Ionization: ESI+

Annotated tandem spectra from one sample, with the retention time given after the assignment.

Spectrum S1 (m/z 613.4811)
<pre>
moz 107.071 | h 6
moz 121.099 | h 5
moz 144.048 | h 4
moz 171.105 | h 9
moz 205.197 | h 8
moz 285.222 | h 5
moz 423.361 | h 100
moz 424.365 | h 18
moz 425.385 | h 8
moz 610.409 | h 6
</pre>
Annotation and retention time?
Ion formula C38H62N4NaO+; adduct and structure open. Estimated probability 0.90. Retention time: 512 s.
Peak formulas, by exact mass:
423.361: C30H47O+
425.385: C27H50N2Na+

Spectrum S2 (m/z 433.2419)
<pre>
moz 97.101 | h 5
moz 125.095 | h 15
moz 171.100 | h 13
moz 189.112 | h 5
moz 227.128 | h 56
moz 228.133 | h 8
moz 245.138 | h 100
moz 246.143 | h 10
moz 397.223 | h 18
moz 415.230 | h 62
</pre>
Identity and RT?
Best ion formula, uncertain: C21H37O9+. Retention time: 248 s.
Peak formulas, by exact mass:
97.101: C7H13+
125.095: C8H13O+
189.112: C9H17O4+
227.128: C12H19O4+
245.138: C12H21O5+
397.223: C21H33O7+ (loss of 2 H2O)
415.230: C21H35O8+ (loss of H2O)

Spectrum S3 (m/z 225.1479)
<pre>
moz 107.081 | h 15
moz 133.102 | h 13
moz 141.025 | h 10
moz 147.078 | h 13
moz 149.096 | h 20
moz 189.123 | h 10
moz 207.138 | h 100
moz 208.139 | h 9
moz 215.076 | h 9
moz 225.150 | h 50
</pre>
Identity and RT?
Ion formula C13H21O3+; adduct and structure open. Estimated probability 0.96. Retention time: 173 s.
Peak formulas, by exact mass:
149.096: C10H13O+ (loss of C3H8O2)
207.138: C13H19O2+ (loss of H2O)
225.150: C13H21O3+ precursor

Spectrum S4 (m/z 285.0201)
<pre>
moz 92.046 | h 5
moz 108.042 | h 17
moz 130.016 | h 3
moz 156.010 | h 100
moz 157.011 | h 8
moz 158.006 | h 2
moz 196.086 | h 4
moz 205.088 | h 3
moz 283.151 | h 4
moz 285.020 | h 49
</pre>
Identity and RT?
C10H9ClN4O2S, seen as [M+H]+; assigned to Sulfachloropyridazine, Nc1ccc(S(=O)(=O)Nc2ccc(Cl)nn2)cc1. Likely class: Benzene and substituted derivatives. Estimated probability 0.90. Retention time: 146 s.
Peak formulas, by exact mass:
108.042: C4H4N4+•
156.010: C6H6NO2S+
285.020: C10H10ClN4O2S+ precursor
Possible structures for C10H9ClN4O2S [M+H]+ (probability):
Sulfachloropyridazine, Nc1ccc(S(=O)(=O)Nc2ccc(Cl)nn2)cc1, p=0.90
Sulfaclozine, Nc1ccc(S(=O)(=O)Nc2cncc(Cl)n2)cc1, p=0.04
something else, p=0.06

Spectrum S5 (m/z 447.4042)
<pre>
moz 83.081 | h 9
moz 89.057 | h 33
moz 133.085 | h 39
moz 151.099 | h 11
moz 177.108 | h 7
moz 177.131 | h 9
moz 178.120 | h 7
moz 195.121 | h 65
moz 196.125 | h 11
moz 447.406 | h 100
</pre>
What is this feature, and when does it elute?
C26H55O5+; most likely C26H54O5 as [M+H]+. No structure assigned. Estimated probability 0.91. Retention time: 502 s.
Peak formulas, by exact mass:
195.121: C8H19O5+
447.406: C26H55O5+ precursor
Possible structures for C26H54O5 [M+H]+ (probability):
2-[2-[2-(2-octadecoxyethoxy)ethoxy]ethoxy]ethanol, CCCCCCCCCCCCCCCCCCOCCOCCOCCOCCO, p=0.49
something else, p=0.51

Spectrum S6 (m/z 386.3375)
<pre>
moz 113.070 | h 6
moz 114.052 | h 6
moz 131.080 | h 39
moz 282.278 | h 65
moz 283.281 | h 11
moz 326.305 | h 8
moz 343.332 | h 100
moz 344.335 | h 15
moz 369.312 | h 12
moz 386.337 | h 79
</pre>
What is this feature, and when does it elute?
C21H44N3O3+; most likely C21H43N3O3 as [M+H]+. No structure assigned. Estimated probability 0.98. Retention time: 371 s.
Peak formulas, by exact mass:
282.278: C18H36NO+
326.305: C20H40NO2+ (loss of CH4N2O)
343.332: C20H43N2O2+ (loss of HNCO)
386.337: C21H44N3O3+ precursor
Possible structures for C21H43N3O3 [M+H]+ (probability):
CCCCCCCCCCCCCCCC(=O)NCCN(CCO)C(N)=O (in silico), p=0.21
something else, p=0.79

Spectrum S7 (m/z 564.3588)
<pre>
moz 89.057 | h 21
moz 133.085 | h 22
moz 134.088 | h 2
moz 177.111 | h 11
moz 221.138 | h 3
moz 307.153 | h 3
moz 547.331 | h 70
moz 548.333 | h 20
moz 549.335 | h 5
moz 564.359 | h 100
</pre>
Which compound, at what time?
C24H50O13, seen as [M+NH4]+; assigned to dodecaethylene glycol, OCCOCCOCCOCCOCCOCCOCCOCCOCCOCCOCCOCCO. Likely class: Organooxygen compounds. Estimated probability 0.93. Retention time: 161 s.
Peak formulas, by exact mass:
133.085: C6H13O3+
221.138: C10H21O5+
307.153: C17H23O5+
547.331: C24H51O13+ (loss of NH3)
564.359: C24H54NO13+ precursor
Possible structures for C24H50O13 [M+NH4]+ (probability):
dodecaethylene glycol, OCCOCCOCCOCCOCCOCCOCCOCCOCCOCCOCCOCCO, p=0.93
something else, p=0.07

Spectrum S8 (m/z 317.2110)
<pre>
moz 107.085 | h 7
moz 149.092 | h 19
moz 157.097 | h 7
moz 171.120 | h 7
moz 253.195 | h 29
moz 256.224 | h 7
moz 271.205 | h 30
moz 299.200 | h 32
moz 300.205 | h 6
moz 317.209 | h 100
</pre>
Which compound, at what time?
Ion formula C20H29O3+; adduct and structure open. Estimated probability 1.00. Retention time: 333 s.
Peak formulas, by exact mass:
107.085: C8H11+
253.195: C19H25+ (loss of CH2O2 + H2O)
271.205: C19H27O+ (loss of CH2O2)
299.200: C20H27O2+ (loss of H2O)
317.209: C20H29O3+ precursor
